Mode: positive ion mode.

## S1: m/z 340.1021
71.013 3 C3H3O2+
73.028 5 C3H5O2+
85.028 13 C4H5O2+
91.069 3
101.960 2
113.023 4 C5H5O3+
122.060 4 C7H8NO+
131.034 3
141.018 2 C6H5O4+
164.070 100 C9H10NO2+
182.987 3
340.102 11 C15H18NO8+ (precursor)
Interpretation: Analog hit: Acetaminophen glucuronide | CC(O)=Nc1ccc(OC2OC(C(=O)O)C(O)C(O)C2O)cc1 | [M+H]+ | delta +12.0000 | +C. Formula C15H17NO8, [M+H]+. Treat the relationship as a lead only. RT 3.8 min.

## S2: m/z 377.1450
55.018 4
57.034 6 C3H5O+
61.029 3 C2H5O2+
69.033 10 C4H5O+
71.049 4 C4H7O+
81.033 6 C5H5O+
99.044 6 C5H7O2+
103.112 4
128.155 4
148.062 3
172.087 23 C10H10N3+
198.066 4 C11H8N3O+
216.076 16 C11H10N3O2+
243.087 68 C12H11N4O2+ from *n1c2nc(=O)nc(O)c-2nc2cc(C)c(C)cc21
315.193 4
318.227 5
362.170 4
372.177 4
377.145 100 C17H21N4O6+ (precursor)
Interpretation: C17H20N4O6, seen as [M+H]+. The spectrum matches Riboflavin, Cc1cc2nc3c(O)nc(=O)nc-3n(CC(O)C(O)C(O)CO)c2cc1C (MSI level 2). RT 3.7 min.

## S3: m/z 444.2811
55.054 4
72.081 66 C4H10N+
86.096 100 C5H12N+
133.841 3
143.118 41 C7H15N2O+
147.097 3
157.133 90 C8H17N2O+
171.112 25 C8H15N2O2+
185.128 70 C9H17N2O2+
189.123 17 C8H17N2O3+
211.144 4 C11H19N2O2+
256.165 81 C12H22N3O3+
260.159 13 C11H22N3O4+
327.236 20
333.284 3
355.233 29 C17H31N4O4+
366.348 4
Interpretation: Ion C20H38N5O6+, likely [M+H]+ of C20H37N5O6; structure open. RT 3.8 min.

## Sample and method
Source: Mus musculus
Instrument: Q Exactive
Material: blood serum
Genotype: Baat knockout
Extract: 70% methanol
Title: BAAT knockout mouse metabolome
